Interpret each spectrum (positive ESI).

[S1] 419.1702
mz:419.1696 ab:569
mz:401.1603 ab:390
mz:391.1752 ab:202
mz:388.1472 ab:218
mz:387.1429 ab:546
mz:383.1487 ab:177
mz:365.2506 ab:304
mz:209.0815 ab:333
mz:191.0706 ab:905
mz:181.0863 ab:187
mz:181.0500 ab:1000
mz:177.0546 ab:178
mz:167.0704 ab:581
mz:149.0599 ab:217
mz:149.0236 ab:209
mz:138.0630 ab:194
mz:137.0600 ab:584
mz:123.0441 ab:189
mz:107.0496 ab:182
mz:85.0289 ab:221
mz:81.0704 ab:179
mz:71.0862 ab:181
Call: Ion C22H27O8+, likely [M+H]+ of C22H26O8; structure open. Elutes at 645 s.
Peak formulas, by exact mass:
- m/z 419.1696 C22H27O8+ precursor
- m/z 401.1603 C22H25O7+ loss of H2O
- m/z 209.0815 C11H13O4+
- m/z 191.0706 C11H11O3+
- m/z 181.0863 C10H13O3+
- m/z 181.0500 C9H9O4+
- m/z 177.0546 C10H9O3+
- m/z 167.0704 C9H11O3+
- m/z 149.0599 C9H9O2+
- m/z 149.0236 C8H5O3+
- m/z 137.0600 C8H9O2+
- m/z 123.0441 C7H7O2+
- m/z 107.0496 C7H7O+
- m/z 85.0289 C4H5O2+
- m/z 81.0704 C6H9+
- m/z 71.0862 C5H11+
Candidates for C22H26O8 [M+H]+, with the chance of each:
- syringaresinol, COc1cc(C2OCC3C(c4cc(OC)c(O)c(OC)c4)OCC23)cc(OC)c1O 23%
- not listed 77%

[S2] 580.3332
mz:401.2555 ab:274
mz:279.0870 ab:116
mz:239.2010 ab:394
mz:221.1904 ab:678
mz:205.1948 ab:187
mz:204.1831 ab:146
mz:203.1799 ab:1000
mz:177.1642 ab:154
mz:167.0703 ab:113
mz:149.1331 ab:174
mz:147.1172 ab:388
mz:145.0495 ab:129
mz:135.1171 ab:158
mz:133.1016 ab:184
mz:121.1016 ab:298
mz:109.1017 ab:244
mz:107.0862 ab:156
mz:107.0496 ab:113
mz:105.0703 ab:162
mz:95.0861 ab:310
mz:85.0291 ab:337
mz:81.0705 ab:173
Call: Ion C27H50NO12+, likely [M+NH4]+ of C27H46O12; structure open. Elutes at 646 s.
Peak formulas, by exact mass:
- m/z 401.2555 C21H37O7+
- m/z 279.0870 C14H15O6+
- m/z 239.2010 C15H27O2+
- m/z 221.1904 C15H25O+
- m/z 203.1799 C15H23+
- m/z 177.1642 C13H21+
- m/z 167.0703 C9H11O3+
- m/z 149.1331 C11H17+
- m/z 147.1172 C11H15+
- m/z 145.0495 C6H9O4+
- m/z 135.1171 C10H15+
- m/z 133.1016 C10H13+
- m/z 121.1016 C9H13+
- m/z 109.1017 C8H13+
- m/z 107.0862 C8H11+
- m/z 107.0496 C7H7O+
- m/z 105.0703 C8H9+
- m/z 95.0861 C7H11+
- m/z 85.0291 C4H5O2+
- m/z 81.0705 C6H9+

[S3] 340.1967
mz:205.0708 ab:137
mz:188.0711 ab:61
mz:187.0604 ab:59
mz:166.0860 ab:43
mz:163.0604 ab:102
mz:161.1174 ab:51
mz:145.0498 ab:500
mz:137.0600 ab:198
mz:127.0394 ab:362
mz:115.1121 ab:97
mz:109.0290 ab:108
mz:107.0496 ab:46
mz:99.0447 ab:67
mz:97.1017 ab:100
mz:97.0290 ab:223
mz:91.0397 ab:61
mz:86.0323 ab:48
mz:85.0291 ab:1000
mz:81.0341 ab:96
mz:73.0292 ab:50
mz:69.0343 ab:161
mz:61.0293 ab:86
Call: Ion C14H30NO8+, likely [M+NH4]+ of C14H26O8; structure open. Elutes at 646 s.
Peak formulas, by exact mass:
- m/z 187.0604 C8H11O5+
- m/z 166.0860 C9H12NO2+
- m/z 163.0604 C6H11O5+
- m/z 161.1174 C8H17O3+
- m/z 145.0498 C6H9O4+
- m/z 137.0600 C8H9O2+
- m/z 127.0394 C6H7O3+
- m/z 115.1121 C7H15O+
- m/z 109.0290 C6H5O2+
- m/z 107.0496 C7H7O+
- m/z 99.0447 C5H7O2+
- m/z 97.1017 C7H13+
- m/z 97.0290 C5H5O2+
- m/z 91.0397 C3H7O3+
- m/z 85.0291 C4H5O2+
- m/z 81.0341 C5H5O+
- m/z 73.0292 C3H5O2+
- m/z 69.0343 C4H5O+
- m/z 61.0293 C2H5O2+
Candidates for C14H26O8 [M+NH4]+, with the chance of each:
- CCCCCCC(OC1OC(CO)C(O)C(O)C1O)C(=O)O (in silico) 13%
- not listed 87%

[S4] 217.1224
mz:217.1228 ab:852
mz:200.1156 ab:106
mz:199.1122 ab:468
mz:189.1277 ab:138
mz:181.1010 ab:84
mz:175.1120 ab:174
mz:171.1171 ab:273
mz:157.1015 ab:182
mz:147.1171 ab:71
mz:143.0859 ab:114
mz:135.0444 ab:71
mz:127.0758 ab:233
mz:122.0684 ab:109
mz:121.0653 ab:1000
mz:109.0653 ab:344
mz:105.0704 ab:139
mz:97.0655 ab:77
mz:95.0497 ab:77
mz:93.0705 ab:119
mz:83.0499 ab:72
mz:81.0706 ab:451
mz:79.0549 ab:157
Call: Composition C14H17O2+; not identified further. Elutes at 645 s.
Peak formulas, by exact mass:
- m/z 217.1228 C14H17O2+ precursor
- m/z 199.1122 C14H15O+ loss of H2O
- m/z 189.1277 C13H17O+ loss of CO
- m/z 181.1010 C14H13+ loss of 2 H2O
- m/z 175.1120 C12H15O+ loss of C2H2O
- m/z 171.1171 C13H15+ loss of CH2O2
- m/z 157.1015 C12H13+ loss of C2H4O2
- m/z 147.1171 C11H15+ loss of C3H2O2
- m/z 143.0859 C11H11+ loss of C3H6O2
- m/z 135.0444 C8H7O2+ loss of C6H10
- m/z 127.0758 C7H11O2+ loss of C7H6
- m/z 121.0653 C8H9O+ loss of C6H8O
- m/z 109.0653 C7H9O+
- m/z 105.0704 C8H9+
- m/z 97.0655 C6H9O+
- m/z 95.0497 C6H7O+
- m/z 93.0705 C7H9+
- m/z 83.0499 C5H7O+
- m/z 81.0706 C6H9+
- m/z 79.0549 C6H7+

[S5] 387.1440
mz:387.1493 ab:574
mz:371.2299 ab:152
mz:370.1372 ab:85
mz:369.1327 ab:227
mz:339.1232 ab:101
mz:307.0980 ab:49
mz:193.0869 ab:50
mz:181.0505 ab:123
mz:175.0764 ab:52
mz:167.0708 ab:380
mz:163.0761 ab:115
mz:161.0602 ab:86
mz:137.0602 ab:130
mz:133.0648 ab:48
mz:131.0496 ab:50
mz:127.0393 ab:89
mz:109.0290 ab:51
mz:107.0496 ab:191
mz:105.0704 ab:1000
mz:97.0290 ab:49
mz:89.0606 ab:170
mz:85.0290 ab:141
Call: Composition C21H23O7+; not identified further. Elutes at 646 s.
Peak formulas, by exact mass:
- m/z 387.1493 C21H23O7+ precursor
- m/z 339.1232 C20H19O5+ loss of CH4O2
- m/z 307.0980 C19H15O4+ loss of C2H8O3
- m/z 193.0869 C11H13O3+
- m/z 181.0505 C9H9O4+
- m/z 175.0764 C11H11O2+
- m/z 167.0708 C9H11O3+
- m/z 163.0761 C10H11O2+
- m/z 161.0602 C10H9O2+
- m/z 137.0602 C8H9O2+
- m/z 133.0648 C9H9O+
- m/z 131.0496 C9H7O+
- m/z 127.0393 C6H7O3+
- m/z 109.0290 C6H5O2+
- m/z 107.0496 C7H7O+
- m/z 105.0704 C8H9+
- m/z 97.0290 C5H5O2+
- m/z 89.0606 C4H9O2+
- m/z 85.0290 C4H5O2+

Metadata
Organism: Cyrtopodium glutiniferum
Instrument: Q Exactive Plus
Study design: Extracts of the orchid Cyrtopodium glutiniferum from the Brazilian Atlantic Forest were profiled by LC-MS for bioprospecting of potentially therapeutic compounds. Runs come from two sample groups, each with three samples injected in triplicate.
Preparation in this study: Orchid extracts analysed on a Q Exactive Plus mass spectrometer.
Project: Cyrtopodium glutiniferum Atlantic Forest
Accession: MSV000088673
